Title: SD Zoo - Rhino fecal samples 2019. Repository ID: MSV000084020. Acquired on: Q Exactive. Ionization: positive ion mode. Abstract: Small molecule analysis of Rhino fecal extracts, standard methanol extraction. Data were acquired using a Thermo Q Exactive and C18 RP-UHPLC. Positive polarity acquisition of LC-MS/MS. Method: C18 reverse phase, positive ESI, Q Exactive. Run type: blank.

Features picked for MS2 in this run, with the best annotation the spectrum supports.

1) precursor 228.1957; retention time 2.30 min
Large [>10%]	55.0547 [C4H7+] 67.0546 [C5H7+] 69.0702 [C5H9+] 81.0700 [C6H9+] 83.0857 [C6H11+] 93.0699 [C7H9+] 95.0855 [C7H11+] 97.1010 [C7H13+] 109.1013 [C8H13+] 111.0804 [C7H11O+] 119.0860 [C9H11+] 133.1012 [C10H13+ (C3H13NO2 lost)] 147.1169 [C11H15+ (C2H11NO2 lost)] 151.1479 [C11H19+ (C2H7NO2 lost)] 175.1482 [C13H19+ (2 H2O + NH3 lost)] 193.1586 [C13H21O+ (H2O + NH3 lost)] 210.1851 [C13H24NO+ (H2O lost)] 228.1960 [C13H26NO2+ precursor]
Small [<10%]	71.0494 [C4H7O+] 85.0650 [C5H9O+] 91.0542 [C7H7+] 97.0648 [C6H9O+] 99.0801 [C6H11O+] 105.0699 [C8H9+] 107.0854 [C8H11+] 111.1169 [C8H15+] 121.1015 [C9H13+] 123.0805 [C8H11O+] 123.1167 [C9H15+] 127.0751 135.1169 [C10H15+ (C3H11NO2 lost)] 137.0961 149.1326 [C11H17+ (C2H9NO2 lost)] 176.1509 194.1628 211.1694 [C13H23O2+ (NH3 lost)]
Annotation?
Ion formula C13H26NO2+; adduct and structure open. Confidence 1.00.

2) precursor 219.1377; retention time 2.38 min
Large [>10%]	113.9640 163.0756 [C10H11O2+ (C4H8 lost)] 205.1225 [C13H17O2+ (CH2 lost)] 219.1382 [C14H19O2+ precursor]
Small [<10%]	66.8821 82.9452 109.0648 [C7H9O+] 130.1560
Identity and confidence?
Ion formula C14H19O2+; adduct and structure open. Confidence 0.97.

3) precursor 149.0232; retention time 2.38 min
Large [>10%]	121.0284 [C7H5O2+ (CO lost)] 149.0234 [C8H5O3+ precursor]
Small [<10%]	57.0177 65.0388 [C5H5+ (C3O3 lost)] 67.9352 79.0542 93.0336 [C6H5O+ (C2O2 lost)] 93.0699 107.0852 119.8404 121.0392 121.1010 126.9718 133.1780 140.9513
What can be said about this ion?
Ion formula C8H5O3+; adduct and structure open. Confidence 0.99.

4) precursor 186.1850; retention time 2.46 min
Large [>10%]	71.0859 [C5H11+] 116.1070 [C6H14NO+ (C5H10 lost)] 186.1853 [C11H24NO+ precursor]
Small [<10%]	113.9545 122.9642 141.1438 145.1001 182.2237
Which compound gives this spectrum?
C11H24NO+; most likely C11H23NO as [M+H]+. No structure assigned. Confidence 0.92.
Possible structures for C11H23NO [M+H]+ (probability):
  CCC(C)CNC(=O)C(C)C(C)C (in silico) 0.12
  N-[(2S)-2-methylbutyl]hexanamide, CCCCCC(=O)NCC(C)CC 0.08
  3-methyl-N-(2-methylbutyl)pentanamide, CCC(C)CNC(=O)CC(C)CC 0.08
  N-pentylhexanamide, CCCCCNC(=O)CCCCC 0.07
  other 0.65

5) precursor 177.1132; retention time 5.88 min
Large [>10%]	119.0492 135.0912 [C8H11N2+ (CH2N2 lost)] 136.0869 [C7H10N3+ (C2H3N lost)] 177.1133 [C9H13N4+ precursor]
Small [<10%]	51.0411 58.0657 [C3H8N+] 83.0609 [C4H7N2+ (C5H6N2 lost)] 91.1292 95.0607 [C5H7N2+ (C4H6N2 lost)] 118.0639 134.0714 [C7H8N3+ (C2H5N lost)] 137.0942 [C7H11N3+•] 137.1076 [C8H13N2+ (CN2 lost)] 149.0817 [C7H9N4+ (C2H4 lost)] 150.1026 [C8H12N3+ (HCN lost)] 151.0106 159.0916 160.0871 [C9H10N3+ (NH3 lost)] 161.0705 161.1072
What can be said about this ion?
Ion formula C9H13N4+; adduct and structure open. Confidence 0.93.

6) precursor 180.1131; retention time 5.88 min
Large [>10%]	97.0759 [C5H9N2+ (C4H5NO lost)] 121.0762 [C7H9N2+ (C2H5NO lost)] 122.0710 [C6H8N3+ (C3H6O lost)] 138.0912 [C8H12NO+ (CH2N2 lost)] 138.1025 [C7H12N3+ (C2H2O lost)] 139.0865 [C7H11N2O+ (C2H3N lost)] 139.0978 140.0682 162.1022 [C9H12N3+ (H2O lost)] 162.1275 163.0978 164.0824 [C8H10N3O+ (CH4 lost)] 180.1138 [C9H14N3O+ precursor]
Small [<10%]	50.9005 52.9981 56.0498 [C3H6N+] 59.0608 [C2H7N2+] 116.9718 120.0805 [C8H10N+ (CH4N2O lost)] 122.0956 [C8H12N+ (CH2N2O lost)] 136.0873 [C7H10N3+ (C2H4O lost)] 137.0952 137.1073 [C8H13N2+ (HNCO lost)] 140.9913 155.9741 156.9760 162.0907
What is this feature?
C9H14N3O+; most likely C9H13N3O as [M+H]+. No structure assigned. Confidence 0.71.

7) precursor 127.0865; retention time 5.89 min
Large [>10%]	58.0656 [C3H8N+ (C3H3NO lost)] 59.0608 [C2H7N2+ (C4H4O lost)] 60.0448 [C2H6NO+ (C4H5N lost)] 68.0497 [C4H6N+ (C2H5NO lost)] 69.0337 [C4H5O+ (C2H6N2 lost)] 85.0761 [C4H9N2+ (C2H2O lost)] 86.0601 [C4H8NO+ (C2H3N lost)] 86.0963 99.0913 [C5H11N2+ (CO lost)] 127.0867 [C6H11N2O+ precursor]
Small [<10%]	54.9395 84.0444 [C4H6NO+ (C2H5N lost)] 84.0557 85.0511 109.0761 [C6H9N2+ (H2O lost)]
Which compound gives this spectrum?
Ion formula C6H11N2O+; adduct and structure open. Confidence 1.00.

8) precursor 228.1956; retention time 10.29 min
Large [>10%]	55.0547 [C4H7+] 67.0545 [C5H7+] 69.0702 [C5H9+] 81.0699 [C6H9+] 83.0857 [C6H11+] 93.0697 [C7H9+] 95.0855 [C7H11+] 97.1012 [C7H13+] 109.1012 [C8H13+] 111.0801 [C7H11O+] 119.0855 [C9H11+] 133.1012 [C10H13+ (C3H13NO2 lost)] 151.1478 [C11H19+ (C2H7NO2 lost)] 175.1482 [C13H19+ (2 H2O + NH3 lost)] 193.1592 [C13H21O+ (H2O + NH3 lost)]
Small [<10%]	57.0703 [C4H9+] 79.0542 [C6H7+] 85.0649 90.9763 91.0540 [C7H7+] 96.0880 97.0646 [C6H9O+] 105.0703 [C8H9+] 107.0854 [C8H11+] 109.0650 [C7H9O+] 121.1008 [C9H13+] 123.0800 [C8H11O+] 123.1168 [C9H15+] 137.0958 147.1169 [C11H15+ (C2H11NO2 lost)] 149.1327 [C11H17+ (C2H9NO2 lost)] 151.1115 [C10H15O+ (C3H11NO lost)] 193.8791 210.1851 [C13H24NO+ (H2O lost)] 221.8276 228.1958 [C13H26NO2+ precursor]
Best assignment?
Ion formula C13H26NO2+; adduct and structure open. Confidence 1.00.
